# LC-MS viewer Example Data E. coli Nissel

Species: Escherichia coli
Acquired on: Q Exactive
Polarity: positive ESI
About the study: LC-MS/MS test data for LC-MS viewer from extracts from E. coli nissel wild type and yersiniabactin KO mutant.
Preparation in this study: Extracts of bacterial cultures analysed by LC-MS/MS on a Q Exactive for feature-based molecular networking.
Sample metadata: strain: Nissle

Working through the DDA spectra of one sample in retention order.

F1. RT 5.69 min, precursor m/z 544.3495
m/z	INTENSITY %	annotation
86.0965	65	C5H12N+
91.8689	1
130.0651	9	C9H8N+
130.0862	1
132.0807	11	C9H10N+
140.0679	2
141.1022	4	C7H13N2O+
144.0807	19	C10H10N+
148.0935	1
159.0917	100	C10H11N2+
170.0601	9	C11H8NO+
187.0868	3
188.0701	3
199.1804	28	C11H23N2O+
205.0978	2
227.1538	1
227.1750	15	C12H23N2O2+
255.1493	1
267.0145	1
272.1754	3
293.9871	4
294.9906	3
295.9834	1
300.1706	5	C17H22N3O2+
301.1194	2
301.1546	84	C17H21N2O3+
301.1903	1
313.0002	2
318.1812	56	C17H24N3O3+
355.9711	4
356.9747	8
357.9702	2
368.2322	3
413.2538	4	C23H33N4O3+
431.2621	1
518.3911	1
ID: Ion C29H46N5O5+, likely [M+H]+ of C29H45N5O5; structure open. Likely class: Polypeptides. Estimated probability 0.99.

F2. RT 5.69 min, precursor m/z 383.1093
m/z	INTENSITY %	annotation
121.0284	41	C7H5O2+
138.0550	4
182.0639	2
186.0581	5	C8H12NO2S+
200.0739	24	C9H14NO2S+
212.0739	54	C10H14NO2S+
229.1007	4	C10H17N2O2S+
245.0779	2
246.0617	52	C10H16NO2S2+
263.0883	100	C10H19N2O2S2+
365.0989	11	C17H21N2O3S2+
383.1094	17	C17H23N2O4S2+ (precursor)
ID: Ion C17H23N2O4S2+, likely [M+H]+ of C17H22N2O4S2; structure open. Estimated probability 0.92.

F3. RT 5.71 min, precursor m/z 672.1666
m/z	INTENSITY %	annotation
88.0393	1
106.0500	2
121.0284	7	C7H5O2+
134.0598	1
137.0233	24	C7H5O3+
138.0551	1
150.0551	3
157.0608	6	C6H9N2O3+
162.0549	7	C9H8NO2+
178.0498	9	C9H8NO3+
180.0656	3
190.0497	11	C10H8NO3+
196.0603	16	C9H10NO4+
206.0448	1
208.0604	44	C10H10NO4+
224.0554	100	C10H10NO5+
242.0657	5	C10H12NO6+
277.0820	3
295.0921	1
431.1083	5	C20H19N2O9+
516.1254	1
ID: Ion C30H30N3O15+, likely [M+H]+ of C30H29N3O15; structure open. Likely class: Carboxylic acids and derivatives. Estimated probability 0.96.
Structure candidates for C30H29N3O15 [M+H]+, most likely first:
- O=C(NC1COC(=O)C(NC(=O)c2cccc(O)c2O)COC(=O)C(NC(O)c2cccc(O)c2O)COC1=O)c1cccc(O)c1O: 10%
- O=C(NC(CO)C(=O)OCC(NC(=O)c1cccc(O)c1O)C(=O)OCC(NC(=O)c1cccc(O)c1O)C(=O)O)c1ccccc1O (in silico): 6%
- O=C(NC(COC(=O)C(CO)NC(=O)c1cccc(O)c1O)C(=O)OCC(NC(=O)c1cccc(O)c1O)C(=O)O)c1ccccc1O (in silico): 4%
- other: 80%

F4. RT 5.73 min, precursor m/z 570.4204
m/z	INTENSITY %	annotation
86.0965	100	C5H12N+
91.8675	4
111.0323	3
112.0480	3
159.0915	5	C10H11N2+
185.1649	53	C10H21N2O+
199.1805	52	C11H23N2O+
213.1595	63	C11H21N2O2+
227.1753	71	C12H23N2O2+
227.1957	5
231.1700	5	C11H23N2O3+
245.1858	8	C12H25N2O3+
281.2239	4
307.0826	3
326.2437	31	C17H32N3O3+
340.2599	30	C18H34N3O3+
344.2545	4	C17H34N3O4+
411.3327	14	C22H43N4O3+
423.2045	3
439.3260	8	C23H43N4O4+
514.5062	3
ID: Ion C29H56N5O6+, likely [M+H]+ of C29H55N5O6; structure open. Likely class: Carboxylic acids and derivatives. Estimated probability 0.97.

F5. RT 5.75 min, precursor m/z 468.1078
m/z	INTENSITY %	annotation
114.0373	2
120.0442	2
128.0527	1
137.0055	1
142.0321	9	C6H8NOS+
154.0322	1
173.0715	3
174.0579	2
176.0198	3
178.0323	2
180.0480	1
190.0320	73	C10H8NOS+
199.0901	1
200.0739	3
201.1056	2
207.0589	2
208.0425	2
212.0740	4	C10H14NO2S+
222.0045	4
224.0198	13	C10H10NOS2+
233.0777	2
245.0956	2
249.0693	2
261.0722	9
262.0576	1
277.0420	2
277.0684	1
278.0303	2
295.0570	100	C13H15N2O2S2+
365.0989	27	C17H21N2O3S2+
381.0753	2
390.1292	3
468.1079	45	C20H26N3O4S3+ (precursor)
ID: Ion C20H26N3O4S3+, likely [M+H]+ of C20H25N3O4S3; structure open. Likely class: Carboxylic acids and derivatives. Estimated probability 0.93.
Structure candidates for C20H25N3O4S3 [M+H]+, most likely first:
- CC(C)(C1=NC(C(=O)O)CS1)C(O)C1CSC(C2CSC(c3ccccc3O)=N2)N1 (in silico): 13%
- CC(C1=NC(C)(C(=O)O)CS1)C(O)C1CSC(C2CSC(c3ccccc3O)=N2)N1 (in silico): 6%
- COC(=O)C1(C)CSC(CC(O)C2CSC(C3CSC(c4ccccc4O)=N3)N2)=N1 (in silico): 4%
- other: 77%

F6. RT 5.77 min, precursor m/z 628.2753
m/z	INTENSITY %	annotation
86.0966	9	C5H12N+
91.8681	3
120.0808	100	C8H10N+
130.0652	50	C9H8N+
132.0807	13	C9H10N+
136.0754	16	C8H10NO+
144.0809	10	C10H10N+
159.0917	75	C10H11N2+
166.0865	19	C9H12NO2+
170.0604	27	C11H8NO+
170.0968	8	C12H12N+
187.0865	7	C11H11N2O+
216.1020	49	C13H14NO2+
225.1019	21	C14H13N2O+
231.1120	4
232.1111	9	C17H14N+
243.1123	5	C14H15N2O2+
249.1249	7
249.1589	13
253.0967	7	C15H13N2O2+
270.1222	5
271.1073	12	C15H15N2O3+
277.1213	4
277.1524	4
285.1440	4
288.1342	21	C15H18N3O3+
299.1023	14	C16H15N2O4+
310.2384	4
313.1547	35	C18H21N2O3+
316.1288	56	C16H18N3O4+
335.1393	26	C20H19N2O3+
352.1648	12	C20H22N3O3+
418.1745	5	C24H24N3O4+
446.1706	5	C25H24N3O5+
507.7733	3
550.6520	3
ID: Ion C34H38N5O7+, likely [M+H]+ of C34H37N5O7; structure open. Estimated probability 1.00.

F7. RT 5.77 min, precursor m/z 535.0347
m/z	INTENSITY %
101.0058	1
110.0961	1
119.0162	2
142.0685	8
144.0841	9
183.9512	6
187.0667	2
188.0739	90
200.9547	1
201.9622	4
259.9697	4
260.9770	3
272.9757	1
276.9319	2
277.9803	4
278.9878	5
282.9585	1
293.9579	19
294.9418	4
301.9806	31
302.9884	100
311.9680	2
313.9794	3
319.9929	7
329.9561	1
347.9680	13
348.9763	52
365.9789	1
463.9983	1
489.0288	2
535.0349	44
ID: No confident match or formula.

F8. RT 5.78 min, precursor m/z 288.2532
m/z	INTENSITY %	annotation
81.0700	2
83.0856	1
85.0648	3
95.0855	3
106.0862	3
109.1012	7	C8H13+
118.0861	1
123.1169	1
127.1117	11	C8H15O+
183.1743	88	C12H23O+
270.2424	1
288.2533	100	C16H34NO3+ (precursor)
ID: Composition C16H34NO3+; not identified further. Estimated probability 1.00.

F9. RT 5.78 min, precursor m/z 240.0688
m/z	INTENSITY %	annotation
103.0212	8	C4H7OS+
120.0444	9	C7H6NO+
178.0321	7	C9H8NOS+
190.0320	100	C10H8NOS+
192.0475	2
208.0426	23	C10H10NO2S+
222.0583	18	C11H12NO2S+
240.0689	16	C11H14NO3S+ (precursor)
ID: Ion C11H14NO3S+, likely [M+H]+ of C11H13NO3S; structure open. Estimated probability 0.97.
Structure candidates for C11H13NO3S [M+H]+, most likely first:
- COC(O)C1CSC(c2ccccc2O)=N1 (in silico): 9%
- COCC1(O)CSC(c2ccccc2O)=N1 (in silico): 4%
- COC1(CO)CSC(c2ccccc2O)=N1 (in silico): 3%
- COC1SC(c2ccccc2O)=NC1CO (in silico): 3%
- other: 81%

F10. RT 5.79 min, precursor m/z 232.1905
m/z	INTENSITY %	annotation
81.0700	13	C6H9+
83.0856	5	C6H11+
84.0807	1
95.0855	30	C7H11+
97.0648	5	C6H9O+
109.1010	9	C8H13+
111.0809	1
112.0756	1
121.1019	1
123.0802	1
151.1482	5	C11H19+
161.1322	1
168.1746	100	C11H22N+
169.1584	2
170.1904	2
186.1851	88	C11H24NO+
190.0322	8
191.0352	37
196.1685	1
208.9540	1
214.1800	39	C12H24NO2+
232.1907	19	C12H26NO3+ (precursor)
ID: Ion C12H26NO3+, likely [M+H]+ of C12H25NO3; structure open. Likely class: Carboxylic acids and derivatives. Estimated probability 0.98.
Structure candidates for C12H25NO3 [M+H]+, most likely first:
- 2-amino-3-hydroxydodecanoic acid, CCCCCCCCCC(O)C(N)C(=O)O: 30%
- 2-amino-12-hydroxydodecanoic acid, NC(CCCCCCCCCCO)C(=O)O: 9%
- 2-amino-5-hydroxydodecanoic acid, CCCCCCCC(O)CCC(N)C(=O)O: 6%
- CC(O)CCCCCCCCC(N)C(=O)O (in silico): 4%
- other: 51%

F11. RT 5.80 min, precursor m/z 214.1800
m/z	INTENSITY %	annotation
81.0700	5	C6H9+
83.0856	3
95.0855	16	C7H11+
109.1011	5	C8H13+
151.1484	2
168.1747	100	C11H22N+
169.1585	1
214.1801	22	C12H24NO2+ (precursor)
ID: Composition C12H24NO2+; not identified further. Likely class: Carboxylic acids and derivatives. Estimated probability 1.00.

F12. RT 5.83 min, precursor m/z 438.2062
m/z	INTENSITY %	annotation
86.0965	85	C5H12N+
97.0649	1
103.0541	1	C8H7+
104.0528	8	C4H10NS+
120.0808	100	C8H10N+
132.1019	3
159.0587	1
160.0426	3	C6H10NO2S+
166.0862	10	C9H12NO2+
213.1026	2
227.1214	2	C11H19N2OS+
245.1318	2
255.1161	5
261.1059	4
273.1268	3
279.1702	4	C15H23N2O3+
289.1009	8
307.1106	2
420.1962	5	C21H30N3O4S+
ID: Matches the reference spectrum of 2-[(2R)-2-[(2R)-2-formamido-4-(methylsulfanyl)butanamido]-4-methylpentanamido]-3-phenylpropanoic acid. Formula C21H31N3O5S, ion [M+H]+, structure C(=O)(NC(Cc1ccccc1)C(=O)O)C(CC(C)C)NC(=O)C(CCSC)NC=O. A positional isomer or stereoisomer could give the same spectrum. Class: Organic Polymers > Polypeptides.

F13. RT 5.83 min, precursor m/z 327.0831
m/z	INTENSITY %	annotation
86.0601	11	C4H8NO+
98.0059	4
103.0212	53	C4H7OS+
112.0215	17	C5H6NS+
114.0372	3
116.0164	3
120.0444	4
124.0217	4
130.0321	8	C5H8NOS+
137.0054	6	C7H5OS+
142.0321	12	C6H8NOS+
144.0476	8	C6H10NOS+
154.0325	2
156.0478	4	C7H10NOS+
158.0092	30	C6H8NS2+
161.0709	3
173.0710	6	C10H9N2O+
176.0196	5	C6H10NOS2+
178.0321	9	C9H8NOS+
180.0477	22	C9H10NOS+
190.0321	100	C10H8NOS+
205.0430	4	C10H9N2OS+
208.0423	3
217.0971	4
222.0046	2
224.0198	5	C10H10NOS2+
231.0591	4	C12H11N2OS+
236.0206	2
243.0579	2
249.0688	2
261.0695	2
263.0851	13	C13H15N2O2S+
277.0464	15	C13H13N2OS2+
295.0569	86	C13H15N2O2S2+
309.0724	58	C14H17N2O2S2+
327.0830	8	C14H19N2O3S2+ (precursor)
ID: Ion C14H19N2O3S2+, likely [M+H]+ of C14H18N2O3S2; structure open. Estimated probability 1.00.
Structure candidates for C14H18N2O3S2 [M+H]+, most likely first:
- COC(O)C1CSC(C2CSC(c3ccccc3O)=N2)N1 (in silico): 20%
- other: 80%

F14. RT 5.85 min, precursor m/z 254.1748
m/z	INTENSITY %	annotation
90.9765	2
95.0855	6	C7H11+
107.0854	3
109.1012	12	C8H13+
111.0805	2
113.0597	2
125.0959	2
135.0801	13	C9H11O+
137.0958	15	C9H13O+
139.0754	11	C8H11O2+
143.9907	2
149.1326	13	C11H17+
151.1484	10	C11H19+
153.0902	3
163.0748	4
167.1430	9	C11H19O+
173.1308	2
177.1273	14	C12H17O+
180.1010	10	C10H14NO2+
193.1581	11	C13H21O+
195.1379	100	C12H19O2+
201.1281	2
219.1378	5	C14H19O2+
236.1643	3
237.1482	14	C14H21O3+
254.1750	28	C14H24NO3+ (precursor)
ID: Composition C14H24NO3+; not identified further. Estimated probability 0.99.

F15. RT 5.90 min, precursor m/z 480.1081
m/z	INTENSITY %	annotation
96.0809	3
102.0373	5	C4H8NS+
112.1121	14	C7H14N+
124.0757	4
142.0685	4	C7H12NS+
144.0843	9	C7H14NS+
161.0708	4
173.0716	4
178.0321	40	C9H8NOS+
180.0477	6	C9H10NOS+
188.0739	13	C8H14NO2S+
190.0321	100	C10H8NOS+
191.0401	8
196.0790	6	C10H14NOS+
207.0584	8	C10H11N2OS+
212.0738	5	C10H14NO2S+
214.0729	8	C10H16NS2+
222.0040	10	C10H8NOS2+
230.0671	16	C10H16NOS2+
246.0618	7	C10H16NO2S2+
247.0892	6	C13H15N2OS+
261.0690	10
265.0469	5	C12H13N2OS2+
272.0418	4	C11H14NO3S2+
274.0565	21	C11H16NO3S2+
275.0307	4
293.0413	47	C13H13N2O2S2+
295.0565	5	C13H15N2O2S2+
315.1165	7	C17H19N2O2S+
325.0138	4	C13H13N2O2S3+
362.1006	3
365.0987	31	C17H21N2O3S2+
379.0603	5	C17H19N2O2S3+
436.1197	4
452.1129	6	C20H26N3O3S3+
480.1082	56	C21H26N3O4S3+ (precursor)
ID: Ion C21H26N3O4S3+, likely [M+H]+ of C21H25N3O4S3; structure open. Likely class: Carboxylic acids and derivatives. Estimated probability 0.95.

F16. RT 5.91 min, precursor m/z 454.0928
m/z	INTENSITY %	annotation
124.0219	6	C6H6NS+
138.0372	7	C7H8NS+
139.0324	9	C6H7N2S+
142.0323	9	C6H8NOS+
152.0531	10	C8H10NS+
155.9939	39	C6H6NS2+
161.0720	6	C9H9N2O+
167.0640	7	C8H11N2S+
173.0714	6	C10H9N2O+
178.0320	27	C9H8NOS+
180.0478	25	C9H10NOS+
182.0090	9	C8H8NS2+
184.0261	7
184.0428	9	C8H10NO2S+
186.0406	8	C8H12NS2+
190.0320	95	C10H8NOS+
196.0426	11	C9H10NO2S+
207.0591	11	C10H11N2OS+
211.0362	7	C9H11N2S2+
213.0522	17	C9H13N2S2+
213.0690	20
224.0198	14	C10H10NOS2+
247.0563	9	C9H15N2O2S2+
248.0198	6	C12H10NOS2+
257.0415	68
295.0572	100	C13H15N2O2S2+
303.0616	12	C15H15N2OS2+
319.0565	6	C15H15N2O2S2+
333.0189	13	C15H13N2OS3+
335.0332	17	C15H15N2OS3+
337.0685	25	C15H17N2O3S2+
349.0670	15	C16H17N2O3S2+
351.0839	9	C16H19N2O3S2+
392.0937	11	C18H22N3OS3+
436.0815	97	C19H22N3O3S3+
454.0932	39	C19H24N3O4S3+ (precursor)
ID: Ion C19H24N3O4S3+, likely [M+H]+ of C19H23N3O4S3; structure open. Estimated probability 0.96.
Structure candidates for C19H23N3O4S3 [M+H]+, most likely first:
- Piscibactin, CC1(C(=O)O)CSC(CC(O)C2CSC(C3CSC(c4ccccc4O)=N3)N2)=N1: 43%
- CC1SC(CC(O)C2CSC(C3CSC(c4ccccc4O)=N3)N2)=NC1C(=O)O (in silico): 4%
- other: 53%

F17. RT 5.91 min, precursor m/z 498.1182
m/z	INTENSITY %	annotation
88.0218	4	C3H6NS+
112.1117	8	C7H14N+
142.0686	3
144.0841	7	C7H14NS+
173.0711	7	C10H9N2O+
178.0321	26	C9H8NOS+
188.0743	7	C8H14NO2S+
190.0321	100	C10H8NOS+
191.0399	4
196.0791	6	C10H14NOS+
200.0923	4
204.0070	5	C5H6N3O4S+
205.0424	5	C10H9N2OS+
206.0503	7
207.0575	6
212.0745	4
214.0714	6
222.0041	17	C10H8NOS2+
230.0669	30	C10H16NOS2+
242.0848	4	C11H16NO3S+
246.0836	5
261.0690	8
274.0560	17	C11H16NO3S2+
275.0303	10	C13H11N2OS2+
276.0719	7	C11H18NO3S2+
293.0415	56	C13H13N2O2S2+
295.0559	8	C13H15N2O2S2+
311.0518	20	C13H15N2O3S2+
315.1145	5
325.0128	4	C13H13N2O2S3+
365.0984	26	C17H21N2O3S2+
379.0598	7	C17H19N2O2S3+
407.0473	3
436.1175	8	C20H26N3O2S3+
452.1180	4
480.1076	55	C21H26N3O4S3+
ID: Ion C21H28N3O5S3+, likely [M+H]+ of C21H27N3O5S3; structure open. Estimated probability 0.94.

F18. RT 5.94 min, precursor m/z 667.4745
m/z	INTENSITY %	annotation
86.0965	44	C5H12N+
128.0491	4	C9H6N+
144.0243	4
178.9214	4
183.1491	82	C10H19N2O+
185.1649	13	C10H21N2O+
197.1284	6	C10H17N2O2+
199.1803	8	C11H23N2O+
210.0679	4
211.1442	100	C11H19N2O2+
213.1602	12	C11H21N2O2+
227.1756	4	C12H23N2O2+
245.1854	15	C12H25N2O3+
310.2115	7
324.2284	48	C17H30N3O3+
342.2381	19	C17H32N3O4+
409.3177	9
423.2961	10	C22H39N4O4+
437.3120	13	C23H41N4O4+
450.4943	4
455.3223	27	C23H43N4O5+
508.3864	8	C27H50N5O4+
536.3803	14	C28H50N5O5+
667.4737	18	C34H63N6O7+ (precursor)
ID: Ion C34H63N6O7+, likely [M+H]+ of C34H62N6O7; structure open. Estimated probability 0.99.
